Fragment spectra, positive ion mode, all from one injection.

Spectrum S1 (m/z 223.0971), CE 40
93.0703; 6 C7H9+ loss of C5H6O4
121.0288; 4 C7H5O2+ loss of C5H10O2
149.0238; 100 C8H5O3+ loss of C4H10O
165.0549; 4
177.0550; 24 C10H9O3+ loss of C2H6O
ID: Composition C12H15O4+; not identified further. Class: Benzene and substituted derivatives. RT 9.0 min.

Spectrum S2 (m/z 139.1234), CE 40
70.0654; 2 C4H8N+ loss of C4H7N
98.0966; 7 C6H12N+ loss of C2H3N
110.0840; 1
111.0921; 9 C6H11N2+ loss of C2H4
139.1234; 100 C8H15N2+ precursor
ID: Composition C8H15N2+; not identified further. RT 9.0 min.

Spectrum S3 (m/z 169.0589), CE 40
81.0703; 6
90.0636; 8
109.0647; 7
123.0811; 5
123.1171; 5
124.0374; 7 C4H7NNaO2+ loss of CH3NO
151.0482; 100 C5H8N2NaO2+ loss of H2O
151.0873; 5
152.0323; 41 C5H7NNaO3+ loss of NH3
169.0583; 17 C5H10N2NaO3+ precursor
ID: Composition C5H10N2NaO3+; not identified further. Another ion of the same compound would help confirm this. RT 9.0 min.

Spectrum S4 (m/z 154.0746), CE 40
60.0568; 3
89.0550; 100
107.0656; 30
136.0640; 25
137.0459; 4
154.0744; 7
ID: No annotation. RT 9.0 min.

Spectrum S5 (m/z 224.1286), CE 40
58.0655; 8 C3H8N+ loss of C9H10O3
60.0811; 4 C3H10N+ loss of C9H8O3
79.0545; 14 C6H7+ loss of C6H11NO3
91.0545; 12 C7H7+ loss of C5H11NO3
93.0702; 49 C7H9+ loss of C5H9NO3
95.0492; 3 C6H7O+ loss of C6H11NO2
119.0496; 5 C8H7O+ loss of C4H11NO2
121.0651; 19 C8H9O+ loss of C4H9NO2
165.0551; 34 C9H9O3+ loss of C3H9N
224.1287; 100 C12H18NO3+ precursor
ID: Composition C12H18NO3+; not identified further. RT 9.1 min.
Chance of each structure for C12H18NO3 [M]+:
- tyrosine betaine, C[N+](C)(C)C(Cc1ccc(O)cc1)C(=O)O (10%)
- C[N+](C)(C)CC(OC(=O)O)c1ccccc1 (in silico) (5%)
- none of these (85%)

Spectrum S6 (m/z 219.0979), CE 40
84.0446; 100 C4H6NO+ loss of C4H9NO4
90.0552; 79 C3H8NO2+ loss of C5H7NO3
95.0492; 7
102.0550; 5 C4H8NO2+ loss of C4H7NO3
130.0503; 36 C5H8NO3+ loss of C3H7NO2
141.0016; 5
156.0657; 44 C7H10NO3+ loss of CH5NO2
202.0713; 24 C8H12NO5+ loss of NH3
203.1442; 8
219.0968; 26 C8H15N2O5+ precursor
ID: Formula C8H14N2O5, ion [M+H]+. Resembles Gamma-Glutamylalanine (CC(NC(=O)CCC(N)C(=O)O)C(=O)O) but not peak for peak; possibly an isomer. RT 9.1 min.

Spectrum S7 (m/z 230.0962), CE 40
60.0811; 24 C3H10N+ protonated trimethylamine
68.0499; 6 C4H6N+ loss of C5H10N2O2S
69.0575; 7
84.0445; 3
100.0220; 6 C4H6NS+ loss of C5H10N2O2
127.0328; 100 C5H7N2S+ loss of C4H9NO2
130.0505; 4
186.1063; 45 C8H16N3S+ loss of CO2
230.0963; 32 C9H16N3O2S+ precursor
ID: Ergothioneine, C9H15N3O2S, [M+H]+, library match (level 2). SMILES C[N+](C)(C)C(Cc1c[nH]c(=S)[nH]1)C(=O)[O-]. RT 9.0 min.

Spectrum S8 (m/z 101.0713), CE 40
55.0546; 3
56.0499; 36 C3H6N+ loss of CH3NO
59.0606; 7 C2H7N2+ loss of C2H2O
61.8865; 3
72.0810; 5
73.0764; 3
84.0447; 100 C4H6NO+ loss of NH3
ID: Composition C4H9N2O+; not identified further. RT 9.0 min.

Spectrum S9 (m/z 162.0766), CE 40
60.0448; 30 C2H6NO+ loss of C4H6O3
84.0447; 44 C4H6NO+ loss of C2H6O3
85.0285; 35 C4H5O2+ loss of C2H7NO2
97.0287; 46 C5H5O2+ loss of CH7NO2
98.0601; 33 C5H8NO+ loss of CH2O2 + H2O
103.0393; 26 C4H7O3+ loss of C2H5NO
105.0337; 23
126.0551; 29 C6H8NO2+ loss of 2 H2O
144.0660; 100 C6H10NO3+ loss of H2O
162.0771; 79 C6H12NO4+ precursor
ID: Composition C6H12NO4+; not identified further. RT 9.1 min.

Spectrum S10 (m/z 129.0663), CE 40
56.0501; 3
83.0606; 100 C4H7N2+ loss of CH2O2
84.0447; 72 C4H6NO+ loss of CH3NO
85.0288; 4
129.0661; 33 C5H9N2O2+ precursor
ID: Composition C5H9N2O2+; not identified further. RT 9.0 min.
Chance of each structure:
- Glutamine, NC(=O)CCC(N)C(=O)O as [M+H-H2O]+ (30%)
- 2-Amino-4-cyanobutanoic acid, N#CCCC(N)C(=O)O as [M+H]+ (17%)
- 5-amino-3,4-dihydro-2H-pyrrole-2-carboxylic acid, NC1=NC(C(=O)O)CC1 as [M+H]+ (6%)
- none of these (47%)

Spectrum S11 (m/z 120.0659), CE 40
56.0499; 36 C3H6N+ loss of CH2O2 + H2O
74.0602; 100 C3H8NO+ loss of CH2O2
102.0554; 12 C4H8NO2+ loss of H2O
103.0559; 11
120.0662; 14 C4H10NO3+ precursor
ID: C4H10NO3+; most likely C4H9NO3 as [M+H]+. No structure assigned. Class: Carboxylic acids and derivatives. RT 9.0 min.
Chance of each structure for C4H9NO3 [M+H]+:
- threonine, CC(O)C(N)C(=O)O (16%)
- none of these (84%)

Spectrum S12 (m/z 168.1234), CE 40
58.0653; 6
89.0599; 100 C4H9O2+ loss of C2H9NO2
98.0604; 18
122.0600; 6
123.0112; 20
133.0861; 10 C6H13O3+ loss of H2O + NH3
150.0553; 11
151.0482; 79
151.0967; 51 C6H15O4+ loss of NH3
152.0321; 41
ID: Composition C6H18NO4+; not identified further. Another ion of the same compound would help confirm this. RT 9.1 min.

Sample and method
MS platform: Thermo Q Exactive HF-X Orbitrap
Preparation in this study: Serum extracted with 10 volumes ice-cold 80% methanol with 13C6-hippuric acid internal standard; HILIC (SeQuant ZIC-pHILIC) LC-MS on Q Exactive HF-X, full MS with polarity switching; pooled QC with data-dependent MS/MS.
Sample: method: positive ion data-dependent MS/MS; run type: pooled QC; material: Blood (serum); chromatography: HILIC; SeQuant ZIC- pHILIC (150 x 2.1mm,5um)
Data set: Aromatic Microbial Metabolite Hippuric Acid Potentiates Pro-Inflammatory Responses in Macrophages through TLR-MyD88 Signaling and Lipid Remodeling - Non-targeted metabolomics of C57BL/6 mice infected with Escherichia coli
